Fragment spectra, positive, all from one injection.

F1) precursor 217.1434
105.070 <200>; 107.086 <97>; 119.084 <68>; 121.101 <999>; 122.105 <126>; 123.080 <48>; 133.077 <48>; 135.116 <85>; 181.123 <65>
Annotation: Ion C11H21O4+, likely [M+H]+ of C11H20O4; structure open. Estimated probability 0.98. It comes off at 2.6 min.

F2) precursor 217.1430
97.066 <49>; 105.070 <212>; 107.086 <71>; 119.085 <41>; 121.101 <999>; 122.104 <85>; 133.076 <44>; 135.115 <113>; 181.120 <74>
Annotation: Assigned ions: 119.085 C9H11+, 107.086 C8H11+, 105.070 C8H9+. Ion C11H21O4+, likely [M+H]+ of C11H20O4; structure open. Estimated probability 0.97. It comes off at 2.6 min.

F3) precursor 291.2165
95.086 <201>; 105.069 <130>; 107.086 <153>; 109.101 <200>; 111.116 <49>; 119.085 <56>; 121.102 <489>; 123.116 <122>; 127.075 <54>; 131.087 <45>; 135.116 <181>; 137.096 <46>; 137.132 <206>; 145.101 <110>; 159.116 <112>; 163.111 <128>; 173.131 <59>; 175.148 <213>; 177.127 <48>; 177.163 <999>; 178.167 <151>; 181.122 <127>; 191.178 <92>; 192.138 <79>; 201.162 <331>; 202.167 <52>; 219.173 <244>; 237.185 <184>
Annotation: Peaks explained: 219.173 C15H23O+, 177.163 C13H21+, 175.148 C13H19+. Ion C15H31O5+, likely [M+H]+ of C15H30O5; structure open. Estimated probability 0.96. It comes off at 3.3 min.

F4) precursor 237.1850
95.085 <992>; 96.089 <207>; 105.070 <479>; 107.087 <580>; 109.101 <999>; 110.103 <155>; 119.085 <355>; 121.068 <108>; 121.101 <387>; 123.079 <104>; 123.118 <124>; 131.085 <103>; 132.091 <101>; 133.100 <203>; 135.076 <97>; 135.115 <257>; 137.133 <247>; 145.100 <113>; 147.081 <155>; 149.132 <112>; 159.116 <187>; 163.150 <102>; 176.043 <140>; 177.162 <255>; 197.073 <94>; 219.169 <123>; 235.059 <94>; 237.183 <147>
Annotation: Fragments: 109.101 C8H13+, 105.070 C8H9+, 95.085 C7H11+. The ion is C15H25O2+. Estimated probability 1.00. It comes off at 3.4 min.

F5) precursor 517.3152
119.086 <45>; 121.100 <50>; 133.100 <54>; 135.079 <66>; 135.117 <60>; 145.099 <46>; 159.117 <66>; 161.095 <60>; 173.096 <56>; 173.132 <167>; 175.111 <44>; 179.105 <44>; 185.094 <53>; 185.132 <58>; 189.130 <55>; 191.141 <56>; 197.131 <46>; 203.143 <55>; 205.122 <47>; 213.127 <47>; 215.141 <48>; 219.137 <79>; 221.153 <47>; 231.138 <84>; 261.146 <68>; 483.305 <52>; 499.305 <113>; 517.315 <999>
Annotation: Peaks explained: 499.305 C30H43O6+, 231.138 C15H19O2+, 173.132 C13H17+. The ion is C30H45O7+. Estimated probability 0.98. It comes off at 3.8 min.

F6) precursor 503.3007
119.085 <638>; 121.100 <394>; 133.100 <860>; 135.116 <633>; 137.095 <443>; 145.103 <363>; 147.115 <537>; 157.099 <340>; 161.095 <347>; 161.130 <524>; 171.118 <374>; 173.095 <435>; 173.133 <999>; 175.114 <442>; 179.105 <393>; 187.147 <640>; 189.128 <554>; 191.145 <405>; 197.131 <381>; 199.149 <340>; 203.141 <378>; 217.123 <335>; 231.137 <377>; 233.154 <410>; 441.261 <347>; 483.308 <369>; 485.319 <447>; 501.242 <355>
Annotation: Fragment formulas: 189.128 C13H17O+, 187.147 C14H19+, 173.133 C13H17+, 173.095 C12H13O+, 135.116 C10H15+, 119.085 C9H11+. The ion is C29H43O7+. Estimated probability 0.91. It comes off at 4.0 min.

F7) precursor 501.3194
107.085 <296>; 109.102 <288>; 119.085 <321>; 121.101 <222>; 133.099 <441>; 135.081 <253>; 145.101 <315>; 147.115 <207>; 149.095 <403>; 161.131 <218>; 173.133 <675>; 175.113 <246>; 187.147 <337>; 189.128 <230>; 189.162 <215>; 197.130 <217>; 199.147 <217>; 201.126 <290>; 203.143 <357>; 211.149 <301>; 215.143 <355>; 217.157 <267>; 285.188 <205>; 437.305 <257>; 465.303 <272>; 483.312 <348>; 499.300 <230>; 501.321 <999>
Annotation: Fragments: 483.312 C30H43O5+, 215.143 C15H19O+, 203.143 C14H19O+, 173.133 C13H17+. The ion is C30H45O6+. Estimated probability 0.98. It comes off at 4.3 min.

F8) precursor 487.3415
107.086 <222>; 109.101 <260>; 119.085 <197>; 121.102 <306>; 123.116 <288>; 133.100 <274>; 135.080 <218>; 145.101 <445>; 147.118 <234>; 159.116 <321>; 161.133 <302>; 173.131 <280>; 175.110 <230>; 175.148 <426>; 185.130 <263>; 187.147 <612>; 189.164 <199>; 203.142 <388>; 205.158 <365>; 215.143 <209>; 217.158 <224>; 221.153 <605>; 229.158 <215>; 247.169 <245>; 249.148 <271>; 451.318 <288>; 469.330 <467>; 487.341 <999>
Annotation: Peaks explained: 469.330 C30H45O4+, 221.153 C14H21O2+, 205.158 C14H21O+, 203.142 C14H19O+, 187.147 C14H19+, 175.148 C13H19+. Ion formula probably C30H47O5+. Estimated probability 0.89. It comes off at 4.5 min.

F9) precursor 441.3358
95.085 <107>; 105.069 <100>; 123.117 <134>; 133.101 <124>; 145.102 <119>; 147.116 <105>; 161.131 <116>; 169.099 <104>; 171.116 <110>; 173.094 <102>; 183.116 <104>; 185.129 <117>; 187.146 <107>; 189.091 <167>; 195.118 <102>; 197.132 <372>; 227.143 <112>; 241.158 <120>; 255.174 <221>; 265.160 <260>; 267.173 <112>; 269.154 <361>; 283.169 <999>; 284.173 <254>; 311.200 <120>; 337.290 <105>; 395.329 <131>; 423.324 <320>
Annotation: Fragment formulas: 283.169 C19H23O2+, 269.154 C18H21O2+, 197.132 C15H17+. The ion is C29H45O3+. Estimated probability 0.99. It comes off at 4.7 min.

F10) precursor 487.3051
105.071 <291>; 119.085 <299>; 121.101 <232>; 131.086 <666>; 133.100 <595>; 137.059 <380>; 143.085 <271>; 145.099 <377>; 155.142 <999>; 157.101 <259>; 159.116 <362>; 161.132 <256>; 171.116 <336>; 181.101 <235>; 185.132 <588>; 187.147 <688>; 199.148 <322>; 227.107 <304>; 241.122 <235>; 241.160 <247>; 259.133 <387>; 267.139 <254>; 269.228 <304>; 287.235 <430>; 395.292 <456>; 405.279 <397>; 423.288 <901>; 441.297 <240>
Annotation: Assigned ions: 423.288 C28H39O3+, 395.292 C27H39O2+, 187.147 C14H19+, 185.132 C14H17+, 155.142 C10H19O+, 131.086 C10H11+. The ion is C29H43O6+. Estimated probability 0.97. It comes off at 4.8 min.

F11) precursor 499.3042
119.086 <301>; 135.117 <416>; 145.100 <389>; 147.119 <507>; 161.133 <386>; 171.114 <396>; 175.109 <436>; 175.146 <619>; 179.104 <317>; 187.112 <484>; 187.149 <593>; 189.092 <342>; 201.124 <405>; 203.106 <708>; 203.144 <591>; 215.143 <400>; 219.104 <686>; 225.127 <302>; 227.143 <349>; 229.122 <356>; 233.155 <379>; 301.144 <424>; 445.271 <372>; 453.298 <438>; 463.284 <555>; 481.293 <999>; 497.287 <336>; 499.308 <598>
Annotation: Peaks explained: 481.293 C30H41O5+, 203.106 C13H15O2+. The ion is C30H43O6+. Estimated probability 0.97. It comes off at 4.8 min.

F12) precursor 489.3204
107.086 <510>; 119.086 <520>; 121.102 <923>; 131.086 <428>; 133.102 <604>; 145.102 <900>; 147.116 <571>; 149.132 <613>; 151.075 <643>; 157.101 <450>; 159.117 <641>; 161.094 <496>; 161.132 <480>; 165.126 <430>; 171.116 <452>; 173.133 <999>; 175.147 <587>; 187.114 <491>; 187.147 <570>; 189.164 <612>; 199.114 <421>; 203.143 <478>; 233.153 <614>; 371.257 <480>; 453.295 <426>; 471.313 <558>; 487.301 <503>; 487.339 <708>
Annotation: Fragments: 173.133 C13H17+, 159.117 C12H15+, 151.075 C9H11O2+. The ion is C29H45O6+. Estimated probability 0.97. It comes off at 4.9 min.

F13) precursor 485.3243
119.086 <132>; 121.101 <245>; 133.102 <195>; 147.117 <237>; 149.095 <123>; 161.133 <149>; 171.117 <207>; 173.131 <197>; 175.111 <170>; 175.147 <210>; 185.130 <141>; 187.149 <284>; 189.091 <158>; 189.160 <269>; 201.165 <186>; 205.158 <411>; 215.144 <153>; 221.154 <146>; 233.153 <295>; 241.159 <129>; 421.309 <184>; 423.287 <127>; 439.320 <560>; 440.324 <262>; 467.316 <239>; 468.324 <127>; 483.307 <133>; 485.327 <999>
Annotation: Assigned ions: 439.320 C29H43O3+, 233.153 C15H21O2+, 205.158 C14H21O+, 187.149 C14H19+. Ion C30H45O5+, likely [M+H]+ of C30H44O5; structure open. Class: Prenol lipids. Estimated probability 0.91. It comes off at 5.4 min.

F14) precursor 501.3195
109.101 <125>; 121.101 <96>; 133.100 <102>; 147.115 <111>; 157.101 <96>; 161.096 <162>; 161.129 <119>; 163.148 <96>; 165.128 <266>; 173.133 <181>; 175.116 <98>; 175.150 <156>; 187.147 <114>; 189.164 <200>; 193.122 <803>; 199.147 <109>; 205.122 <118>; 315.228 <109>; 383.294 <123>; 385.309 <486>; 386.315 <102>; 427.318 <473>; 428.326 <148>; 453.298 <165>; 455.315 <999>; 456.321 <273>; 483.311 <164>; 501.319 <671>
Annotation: Main product ions: 455.315 C29H43O4+, 193.122 C12H17O2+. Ion C30H45O6+, likely [M+H]+ of C30H44O6; structure open. Estimated probability 0.94. It comes off at 5.4 min.

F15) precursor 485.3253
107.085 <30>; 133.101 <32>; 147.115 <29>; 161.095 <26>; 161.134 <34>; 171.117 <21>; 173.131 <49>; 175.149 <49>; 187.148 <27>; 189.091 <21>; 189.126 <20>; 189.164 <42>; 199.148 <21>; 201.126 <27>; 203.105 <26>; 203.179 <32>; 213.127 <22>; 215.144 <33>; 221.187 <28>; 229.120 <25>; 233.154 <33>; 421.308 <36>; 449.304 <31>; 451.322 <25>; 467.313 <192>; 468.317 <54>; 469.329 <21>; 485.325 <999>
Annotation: Main product ions: 467.313 C30H43O4+, 189.164 C14H21+, 175.149 C13H19+. Ion C30H45O5+, likely [M+H]+ of C30H44O5; structure open. Estimated probability 0.92. It comes off at 5.4 min.

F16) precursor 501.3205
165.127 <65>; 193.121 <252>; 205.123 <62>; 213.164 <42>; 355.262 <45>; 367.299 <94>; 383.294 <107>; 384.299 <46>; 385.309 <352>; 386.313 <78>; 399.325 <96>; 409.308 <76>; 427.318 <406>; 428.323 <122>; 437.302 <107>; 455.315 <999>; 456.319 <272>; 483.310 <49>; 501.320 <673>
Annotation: Fragment formulas: 455.315 C29H43O4+, 385.309 C26H41O2+, 383.294 C26H39O2+, 193.121 C12H17O2+. Ion C30H45O6+, likely [M+H]+ of C30H44O6; structure open. Estimated probability 0.97. It comes off at 5.6 min.

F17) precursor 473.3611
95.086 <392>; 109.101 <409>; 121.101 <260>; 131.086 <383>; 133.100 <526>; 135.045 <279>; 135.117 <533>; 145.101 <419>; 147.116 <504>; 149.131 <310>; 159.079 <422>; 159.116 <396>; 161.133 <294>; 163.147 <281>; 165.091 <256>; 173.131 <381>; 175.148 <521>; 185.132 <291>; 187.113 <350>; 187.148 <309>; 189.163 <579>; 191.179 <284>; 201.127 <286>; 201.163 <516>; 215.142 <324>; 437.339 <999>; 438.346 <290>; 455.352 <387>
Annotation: Fragments: 437.339 C30H45O2+, 189.163 C14H21+. The ion is C30H49O4+. Estimated probability 1.00. It comes off at 5.7 min.

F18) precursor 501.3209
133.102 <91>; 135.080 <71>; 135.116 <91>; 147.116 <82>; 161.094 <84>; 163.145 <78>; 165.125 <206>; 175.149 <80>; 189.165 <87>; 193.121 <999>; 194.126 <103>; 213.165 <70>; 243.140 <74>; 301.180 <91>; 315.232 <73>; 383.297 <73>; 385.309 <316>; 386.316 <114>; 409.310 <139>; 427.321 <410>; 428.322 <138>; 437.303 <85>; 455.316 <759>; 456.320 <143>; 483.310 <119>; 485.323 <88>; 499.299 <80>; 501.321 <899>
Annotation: Fragments: 455.316 C29H43O4+, 427.321 C28H43O3+, 385.309 C26H41O2+, 193.121 C12H17O2+. Ion C30H45O6+, likely [M+H]+ of C30H44O6; structure open. Estimated probability 0.95. It comes off at 5.8 min.

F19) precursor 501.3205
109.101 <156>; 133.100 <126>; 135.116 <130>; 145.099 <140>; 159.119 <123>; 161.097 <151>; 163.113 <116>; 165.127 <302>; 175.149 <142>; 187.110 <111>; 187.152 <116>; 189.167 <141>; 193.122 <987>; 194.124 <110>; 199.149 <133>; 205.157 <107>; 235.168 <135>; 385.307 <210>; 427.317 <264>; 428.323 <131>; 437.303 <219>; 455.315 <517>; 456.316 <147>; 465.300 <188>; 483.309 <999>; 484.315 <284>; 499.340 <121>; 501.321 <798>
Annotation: Main product ions: 483.309 C30H43O5+, 455.315 C29H43O4+, 193.122 C12H17O2+, 165.127 C11H17O+. The ion is C30H45O6+. Estimated probability 0.99. It comes off at 5.8 min.

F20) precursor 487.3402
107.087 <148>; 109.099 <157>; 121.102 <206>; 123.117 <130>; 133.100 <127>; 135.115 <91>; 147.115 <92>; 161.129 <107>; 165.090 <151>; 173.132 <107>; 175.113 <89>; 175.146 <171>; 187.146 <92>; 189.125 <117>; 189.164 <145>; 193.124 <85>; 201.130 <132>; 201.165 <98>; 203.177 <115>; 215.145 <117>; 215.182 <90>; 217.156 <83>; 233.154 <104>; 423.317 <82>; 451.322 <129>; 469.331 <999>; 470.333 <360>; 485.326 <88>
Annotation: Assigned ions: 469.331 C30H45O4+, 451.322 C30H43O3+, 189.164 C14H21+, 173.132 C13H17+, 165.090 C10H13O2+, 123.117 C9H15+. The ion is C30H47O5+. Estimated probability 1.00. It comes off at 5.9 min.

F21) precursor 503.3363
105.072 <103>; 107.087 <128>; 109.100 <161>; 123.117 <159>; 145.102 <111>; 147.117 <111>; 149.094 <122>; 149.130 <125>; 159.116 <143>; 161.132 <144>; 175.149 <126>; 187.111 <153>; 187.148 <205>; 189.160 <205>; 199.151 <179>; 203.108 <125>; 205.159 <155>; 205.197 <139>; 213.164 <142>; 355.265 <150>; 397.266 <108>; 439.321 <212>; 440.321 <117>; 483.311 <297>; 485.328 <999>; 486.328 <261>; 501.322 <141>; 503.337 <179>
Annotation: Assigned ions: 485.328 C30H45O5+, 439.321 C29H43O3+, 205.159 C14H21O+, 187.148 C14H19+, 187.111 C13H15O+, 123.117 C9H15+. The ion is C30H47O6+. Estimated probability 0.99. It comes off at 5.9 min.

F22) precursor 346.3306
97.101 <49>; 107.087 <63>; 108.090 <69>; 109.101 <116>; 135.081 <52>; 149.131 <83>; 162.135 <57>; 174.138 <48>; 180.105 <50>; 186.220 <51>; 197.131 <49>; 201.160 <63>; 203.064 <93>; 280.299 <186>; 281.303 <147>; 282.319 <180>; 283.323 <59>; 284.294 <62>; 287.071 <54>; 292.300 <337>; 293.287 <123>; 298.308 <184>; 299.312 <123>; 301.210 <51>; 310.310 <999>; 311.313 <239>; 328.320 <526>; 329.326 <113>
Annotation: Main product ions: 328.320 C20H42NO2+, 310.310 C20H40NO+, 292.300 C20H38N+, 284.294 C18H38NO+, 280.299 C19H38N+, 109.101 C8H13+. Ion C20H44NO3+, likely [M+H]+ of C20H43NO3; structure open. Estimated probability 0.95. It comes off at 6.0 min.

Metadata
Organism: Atta texana
Instrument: maXis
This injection: material: fungus garden; method: C18 reversed phase LC, maXis Q-TOF, ESI positive; setting: fungus garden layer C; extract: dichloromethane-methanol (2:1)
Study: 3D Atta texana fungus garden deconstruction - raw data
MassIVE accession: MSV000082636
